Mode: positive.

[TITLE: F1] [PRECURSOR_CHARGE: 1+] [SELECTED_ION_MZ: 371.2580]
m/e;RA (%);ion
81.0700;13;C6H9+
93.0700;11;C7H9+
95.0854;24;C7H11+
105.0701;10;C8H9+
107.0855;9;C8H11+
119.0858;10;C9H11+
121.1013;9;C9H13+
133.1016;8;C10H13+
143.0858;8;C11H11+
145.1009;15;C11H13+
147.1171;10;C11H15+
157.1015;18;C12H13+
159.1169;16;C12H15+
161.1330;8;C12H17+
171.1165;8;C13H15+
173.1328;8;C13H17+
175.1123;9;C12H15O+
185.1327;8;C14H17+
197.1331;12;C15H17+
199.1483;8;C15H19+
211.1478;14;C16H19+
225.1638;9;C17H21+
239.1805;8;
317.2260;10;C24H29+ (3 H2O lost)
335.2372;23;C24H31O+ (2 H2O lost)
353.2475;100;C24H33O2+ (H2O lost)
354.2505;12;
371.2590;96;precursor
Call: The ion is C24H35O3+. Likely class: Steroids and steroid derivatives. Confidence 1.00. RT 236 s.

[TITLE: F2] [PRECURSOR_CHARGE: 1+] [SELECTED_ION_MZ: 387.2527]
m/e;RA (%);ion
67.0547;6;C5H7+
81.0700;6;C6H9+
95.9359;6;
157.1010;14;C12H13+
193.8656;7;
209.1310;11;
241.1598;6;
243.1396;7;
247.1920;6;
293.1910;6;
315.2110;9;C24H27+ (H8O4 lost)
333.2205;27;C24H29O+ (3 H2O lost)
351.2316;52;C24H31O2+ (2 H2O lost)
369.2433;48;C24H33O3+ (H2O lost)
387.2531;100;precursor
Call: The ion is C24H35O4+. Likely class: Steroids and steroid derivatives. Confidence 1.00. RT 243 s.

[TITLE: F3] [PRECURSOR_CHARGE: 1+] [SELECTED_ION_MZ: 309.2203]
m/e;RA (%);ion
55.0547;2;C4H7+
81.0700;5;C6H9+
105.0696;3;C8H9+
119.0854;3;C9H11+
131.0856;5;C10H11+
143.0860;2;C11H11+
147.1163;2;C11H15+
157.1009;8;C12H13+
159.1168;4;C12H15+
171.1166;3;C13H15+
185.1325;9;C14H17+
195.1162;3;C15H15+
197.1318;5;C15H17+
199.1478;4;C15H19+
209.1318;3;C16H17+
211.1481;3;C16H19+ (C6H10O lost)
213.1629;8;C16H21+ (C6H8O lost)
225.1646;5;
235.1477;12;C18H19+ (C4H10O lost)
249.1653;4;
251.1783;19;C19H23+ (C3H6O lost)
253.1952;10;C19H25+ (C3H4O lost)
263.0822;4;
263.1777;2;
281.2263;14;C21H29+ (CO lost)
291.2121;19;
292.2142;3;
309.2207;100;precursor
Call: The ion is C22H29O+. Confidence 0.97. RT 242 s.

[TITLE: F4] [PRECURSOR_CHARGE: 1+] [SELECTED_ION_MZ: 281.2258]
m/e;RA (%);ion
67.0544;3;C5H7+
68.9241;2;
81.0701;4;C6H9+
93.0702;3;C7H9+
95.0855;2;C7H11+
107.0851;3;C8H11+
109.1011;4;C8H13+
119.0850;2;C9H11+
133.1017;4;C10H13+
135.1169;3;C10H15+
136.1254;2;
143.0858;2;C11H11+
145.1010;3;C11H13+
147.1171;2;C11H15+
149.1328;2;C11H17+
157.1013;2;C12H13+
159.1170;12;C12H15+
171.1170;4;C13H15+
173.1323;4;C13H17+
185.1329;13;C14H17+ (C7H12 lost)
187.1479;2;C14H19+ (C7H10 lost)
197.1320;8;C15H17+ (C6H12 lost)
199.1477;7;C15H19+ (C6H10 lost)
211.1479;10;C16H19+ (C5H10 lost)
225.1633;7;C17H21+ (C4H8 lost)
281.2260;100;precursor
Call: The ion is C21H29+. Confidence 1.00. RT 242 s.

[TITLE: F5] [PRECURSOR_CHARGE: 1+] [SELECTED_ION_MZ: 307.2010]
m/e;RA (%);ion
55.0547;2;
83.0856;5;C6H11+
122.0963;40;C8H12N+
126.0912;8;C7H12NO+
164.1069;11;C10H14NO+
182.1175;100;C10H16NO2+
183.1209;6;
247.1802;18;C15H23N2O+ (C2H4O2 lost)
307.2010;7;precursor
Call: Best ion formula, uncertain: C17H27N2O3+. Confidence 0.51. RT 246 s.

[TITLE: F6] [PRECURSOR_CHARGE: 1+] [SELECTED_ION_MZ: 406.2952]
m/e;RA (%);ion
56.0690;3;
79.8740;3;
81.0700;4;C6H9+
95.0855;6;C7H11+
107.0852;5;C8H11+
108.8941;3;
118.8895;3;
121.1012;4;C9H13+
157.1014;5;C12H13+
312.8698;4;
353.2467;7;C24H33O2+ (2 H2O + NH3 lost)
388.2849;35;C24H38NO3+ (H2O lost)
389.2865;5;
406.2967;100;precursor
Call: Ion C24H40NO4+, likely [M+H]+ of C24H39NO4; structure open. Confidence 0.83. RT 232 s.
Ranked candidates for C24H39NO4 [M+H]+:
  CC(CCC(=O)O)C1CCC2C3NC(=O)CC4CC(O)CCC4(C)C3CCC12C 14%
  CC(CCC(=O)O)C1CCC2C3C(=NO)CC4CC(O)CCC4(C)C3CCC12C 10%
  CC(CCC(=O)O)C1CCC2C3CCC4CC(O)CCC4(C)C3CC(=O)NC12C 4%
  something else 72%

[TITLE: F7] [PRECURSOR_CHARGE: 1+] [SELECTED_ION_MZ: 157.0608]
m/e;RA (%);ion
68.9974;4;C3HO2+ (C3H8N2O lost)
69.0338;14;C4H5O+ (C2H4N2O2 lost)
71.0495;2;
86.0601;19;C4H8NO+ (C2HNO2 lost)
97.0284;100;C5H5O2+ (CH4N2O lost)
98.0318;3;
114.0549;27;C5H8NO2+ (HNCO lost)
115.9640;4;
129.0657;22;C5H9N2O2+ (CO lost)
132.0655;6;
157.0608;85;precursor
Call: The ion is C6H9N2O3+. Likely class: Diazines. Possibly formed in the source. Confidence 1.00. RT 237 s.

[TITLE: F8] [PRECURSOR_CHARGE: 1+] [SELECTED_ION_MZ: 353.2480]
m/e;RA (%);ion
89.9566;6;
107.0849;5;C8H11+
119.0854;7;C9H11+
135.1167;5;C10H15+
145.1013;7;C11H13+
157.1013;9;C12H13+
159.1165;11;C12H15+
197.1325;6;C15H17+
211.1475;5;C16H19+
335.2375;21;C24H31O+ (H2O lost)
353.2480;100;precursor
Call: Best ion formula, uncertain: C24H33O2+. Confidence 0.80. RT 226 s.

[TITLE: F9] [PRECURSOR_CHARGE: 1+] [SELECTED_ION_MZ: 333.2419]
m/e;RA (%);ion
64.9778;8;
67.0545;7;C5H7+
79.0544;6;C6H7+
81.0699;14;C6H9+
93.0698;15;C7H9+
95.0854;19;C7H11+
107.0856;16;C8H11+
109.1012;6;C8H13+
119.0854;14;C9H11+
121.1011;17;C9H13+
123.1166;7;C9H15+
131.0854;9;C10H11+
133.1010;21;C10H13+
135.1168;20;C10H15+
145.1007;7;C11H13+
147.1163;27;C11H15+
149.1321;23;C11H17+
157.1012;6;C12H13+
159.1168;26;C12H15+
171.1168;7;C13H15+
177.1271;8;C12H17O+
185.1320;6;C14H17+
255.2101;8;C19H27+ (C2H6O3 lost)
279.2104;19;C21H27+ (3 H2O lost)
297.2204;32;C21H29O+ (2 H2O lost)
315.1973;8;
315.2317;49;C21H31O2+ (H2O lost)
333.2422;100;precursor
Call: Ion C21H33O3+, likely [M+H]+ of C21H32O3; structure open. Likely class: Steroids and steroid derivatives. Confidence 0.87. RT 238 s.
Ranked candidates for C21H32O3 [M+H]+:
  Alfaxalone, CC(=O)C1CCC2C3CCC4CC(O)CCC4(C)C3C(=O)CC12C 30%
  CC(=O)C1=CCC2C3CCC4CC(O)C(O)CC4(C)C3CCC12C 13%
  21-Hydroxypregnenolone, CC12CCC(O)CC1=CCC1C2CCC2(C)C(C(=O)CO)CCC12 12%
  CC(=O)C1CCC2C3CC(O)=C4CC(O)CCC4(C)C3CCC12C 8%
  something else 37%

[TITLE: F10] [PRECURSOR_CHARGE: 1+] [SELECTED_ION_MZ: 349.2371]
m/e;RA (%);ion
81.0700;6;C6H9+
93.0697;7;C7H9+
95.0856;12;C7H11+
97.9262;6;
107.0859;8;C8H11+
149.1323;27;C11H17+
159.1172;7;C12H15+
161.1321;6;C12H17+
173.1306;7;
192.9149;6;
198.0195;6;
211.1469;6;
267.2105;21;C20H27+ (CH6O4 lost)
285.2219;9;C20H29O+ (CH2O2 + H2O lost)
308.8457;6;
349.2360;100;precursor
Call: The ion is C21H33O4+. Confidence 0.96. RT 222 s.
Ranked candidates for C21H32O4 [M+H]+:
  CC1CC2C3CCC4CC(O)CCC4(C)C3C(=O)CC2(C)C1C(=O)O 13%
  CC12CCCC1C1CCC3CC(C(=O)O)C(C(=O)O)CC3(C)C1CC2 8%
  CC12CCC3C(CCC4CC(O)CCC43C)C1C(CC(=O)O)CC2=O 5%
  something else 74%

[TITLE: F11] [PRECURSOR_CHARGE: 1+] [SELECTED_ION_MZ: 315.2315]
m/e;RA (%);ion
62.9819;7;
81.0062;7;
81.0701;14;C6H9+
91.0541;10;C7H7+
93.0697;8;C7H9+
94.0736;7;
105.0699;13;C8H9+
107.0855;27;C8H11+
119.0854;11;C9H11+
121.1012;14;C9H13+
128.8363;6;
131.0857;11;C10H11+
133.1009;16;C10H13+
145.1007;10;C11H13+
147.1168;14;C11H15+
157.1023;8;
159.1169;11;C12H15+
171.1167;9;C13H15+
173.0959;8;C12H13O+
173.1329;8;C13H17+
175.1117;17;C12H15O+
279.2109;15;C21H27+ (2 H2O lost)
297.2205;73;C21H29O+ (H2O lost)
315.2314;100;precursor
Call: The ion is C21H31O2+. Confidence 1.00. May be an in-source fragment of F9. RT 239 s.

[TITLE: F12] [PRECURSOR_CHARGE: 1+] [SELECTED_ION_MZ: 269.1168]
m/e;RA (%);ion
107.0488;6;C7H7O+
121.0646;11;C8H9O+
133.0646;3;
147.0796;3;
157.0611;3;
175.0751;100;C11H11O2+ (C6H6O lost)
176.0787;3;
227.1066;2;
251.1064;42;C17H15O2+ (H2O lost)
252.1097;2;
269.1167;67;precursor
Call: The ion is C17H17O3+. Confidence 1.00. RT 247 s.

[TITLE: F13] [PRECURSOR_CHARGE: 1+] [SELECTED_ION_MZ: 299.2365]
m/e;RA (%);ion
81.0701;10;C6H9+
93.0698;4;C7H9+
95.0855;13;C7H11+
105.0696;4;C8H9+
107.0854;4;C8H11+
109.1015;8;C8H13+
121.1010;10;C9H13+
123.1166;4;C9H15+
131.0856;7;C10H11+
133.1009;7;C10H13+
135.1167;11;C10H15+
145.1013;7;C11H13+
147.1166;10;C11H15+
149.1325;4;C11H17+
157.1010;6;C12H13+
159.1172;12;C12H15+
161.1329;8;C12H17+
173.1322;11;C13H17+
185.1325;8;C14H17+
199.1475;10;C15H19+
201.1628;7;C15H21+ (C6H10O lost)
211.1468;7;
225.1638;6;C17H21+ (C4H10O lost)
241.1947;8;C18H25+ (C3H6O lost)
271.2416;10;C20H31+ (CO lost)
281.2256;46;C21H29+ (H2O lost)
282.2285;4;
299.2361;100;precursor
Call: The ion is C21H31O+. Confidence 1.00. RT 241 s.
Ranked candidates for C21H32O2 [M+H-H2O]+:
  5beta-pregnan-3,20-dione, CC(=O)C1CCC2C3CCC4CC(=O)CCC4(C)C3CCC12C 22%
  CC(=O)C1CCC2C3CC=C4CCCCC4(C)C3C(O)CC12C 7%
  CC(=O)C1CCC2C3CCC4CC=CCC4(C)C3CC(O)C12C (in silico) 3%
  something else 68%

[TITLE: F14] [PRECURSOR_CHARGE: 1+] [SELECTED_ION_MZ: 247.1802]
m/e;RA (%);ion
55.0547;3;
83.0859;10;C6H11+
119.0858;3;
121.0888;3;
122.0963;100;C8H12N+
126.0909;16;C7H12NO+
201.1271;2;
247.1808;37;precursor
Call: The ion is C15H23N2O+. Confidence 0.98. RT 246 s.

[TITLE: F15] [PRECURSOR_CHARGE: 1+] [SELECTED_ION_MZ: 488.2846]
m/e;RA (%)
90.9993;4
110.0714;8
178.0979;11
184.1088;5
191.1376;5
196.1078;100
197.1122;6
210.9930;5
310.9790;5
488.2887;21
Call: Unassigned. RT 221 s.

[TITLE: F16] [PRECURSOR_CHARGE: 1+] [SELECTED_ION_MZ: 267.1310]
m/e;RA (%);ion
50.9749;3;
60.0187;3;
83.0219;19;
105.0649;4;
107.0491;5;C7H7O+
121.0645;4;
223.1421;14;C10H20N2NaO2+ (CO2 lost)
230.1592;4;
250.1043;100;C11H17NNaO4+ (NH3 lost)
251.1091;5;
267.1312;72;precursor
Call: Ion C11H20N2NaO4+, likely [M+Na]+ of C11H20N2O4; structure open. Confidence 0.97. RT 254 s.
Ranked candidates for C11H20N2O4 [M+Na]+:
  2-(carbamoylcarbamoyl)-2-ethyl-3-methylhexanoic acid, CCCC(C)C(CC)(C(=O)O)C(=O)NC(N)=O 25%
  something else 75%

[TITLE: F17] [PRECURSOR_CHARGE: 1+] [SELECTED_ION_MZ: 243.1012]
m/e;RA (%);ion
105.0698;12;C8H9+
107.0490;52;C7H7O+ hydroxybenzyl
123.0439;78;C7H7O2+
124.0472;3;
133.0647;100;C9H9O+
134.0680;5;
137.0593;3;C8H9O2+
149.0597;5;C9H9O2+ from *C1COc2cc(O)ccc2C1
243.1010;8;precursor
Call: Level 2: Equol | C15H14O3 | [M+H]+ | Oc1ccc(C2COc3cc(O)ccc3C2)cc1. RT 251 s.

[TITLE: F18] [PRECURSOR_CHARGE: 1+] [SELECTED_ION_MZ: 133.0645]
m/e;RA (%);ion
55.0182;2;
72.9375;2;
79.0544;6;C6H7+ (C3H2O lost)
91.0541;9;C7H7+ (C2H2O lost)
103.0541;5;C8H7+ (CH2O lost)
105.0698;73;C8H9+ (CO lost)
133.0647;100;precursor
Call: The ion is C9H9O+. Confidence 1.00. RT 250 s.

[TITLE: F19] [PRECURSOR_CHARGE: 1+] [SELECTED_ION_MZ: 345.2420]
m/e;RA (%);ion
81.0700;26;C6H9+
93.0698;8;C7H9+
95.0857;21;C7H11+
105.0696;39;C8H9+
107.0854;21;C8H11+
109.1011;14;C8H13+
119.0851;17;C9H11+
121.1011;29;C9H13+
131.0853;23;C10H11+
133.1010;30;C10H13+
135.1169;22;C10H15+
145.1010;33;C11H13+
147.1170;36;C11H15+
157.1010;18;C12H13+
159.1165;79;C12H15+
161.1324;33;C12H17+
171.1167;16;C13H15+
173.1325;28;C13H17+
185.1322;17;C14H17+
199.1480;14;C15H19+
253.1950;83;C19H25+ (C3H8O3 lost)
254.1988;8;
271.2059;50;C19H27O+ (C3H6O2 lost)
281.2269;24;C21H29+ (CH2O2 + H2O lost)
299.2353;35;
309.2200;28;C22H29O+ (2 H2O lost)
327.2312;100;C22H31O2+ (H2O lost)
345.2425;86;precursor
Call: Level 3: related to the [M+H-H2O]+ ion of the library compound, CC1(C(=O)O)CCCC2(C)C1CCC13CC(CCC21)C1(CO)OC31, with +C2H4 (+28.0313 Da). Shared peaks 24, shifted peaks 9. Ion formula C22H33O3+. The formula is firmer than the structure. RT 248 s.

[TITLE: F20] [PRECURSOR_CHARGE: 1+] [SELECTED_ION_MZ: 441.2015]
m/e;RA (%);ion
145.0285;26;C9H5O2+
177.0546;100;C10H9O3+
178.0578;6;
248.1276;2;C14H18NO3+
265.1544;23;C14H21N2O3+
Call: Tentative: Diferuloyl putrescine (C24H28N2O6, [M+H]+), c1(C=CC(=O)NCCCCNC(=O)C=Cc2ccc(O)c(OC)c2)ccc(O)c(OC)c1, or a close isomer. RT 227 s.

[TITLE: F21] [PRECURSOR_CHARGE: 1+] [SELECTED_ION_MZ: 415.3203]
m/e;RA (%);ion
64.9779;4;
67.0546;5;C5H7+
81.0700;12;C6H9+
95.0856;6;C7H11+
105.0696;4;C8H9+
107.0858;16;C8H11+
109.1016;18;C8H13+
119.0859;5;C9H11+
133.1016;6;C10H13+
143.0859;6;C11H11+
145.1015;14;C11H13+
159.1172;21;C12H15+
171.1175;6;C13H15+
173.1328;7;C13H17+
185.1321;6;C14H17+
187.1496;5;
197.1327;5;C15H17+
211.1491;4;
225.1647;5;
227.1781;4;
234.9011;4;
253.1954;18;C19H25+
271.2064;7;C19H27O+
379.2982;22;C27H39O+ (2 H2O lost)
380.3047;5;
397.3111;32;C27H41O2+ (H2O lost)
398.3133;4;
415.3205;100;precursor
Call: The ion is C27H43O3+. Likely class: Steroids and steroid derivatives. Confidence 1.00. RT 240 s.

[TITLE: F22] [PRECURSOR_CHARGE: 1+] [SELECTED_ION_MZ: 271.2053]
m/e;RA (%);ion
60.9547;5;
128.0706;7;
133.1011;8;C10H13+
143.0858;7;C11H11+
159.1166;9;C12H15+
161.0961;12;C11H13O+
161.1330;8;C12H17+
171.1157;10;C13H15+
253.1947;46;C19H25+ (H2O lost)
271.2050;100;precursor
Call: The ion is C19H27O+. Confidence 1.00. RT 222 s.

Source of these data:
Species: Rattus norvegicus
MS platform: Q Exactive
Preparation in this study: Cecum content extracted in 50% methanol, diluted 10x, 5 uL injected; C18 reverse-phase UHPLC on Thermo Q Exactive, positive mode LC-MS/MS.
Material: cecum
Method: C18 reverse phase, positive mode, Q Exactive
Setting: site MI
Extract: 50% MeOH
Data set: CMI - SEED - Cecum Metabolomics
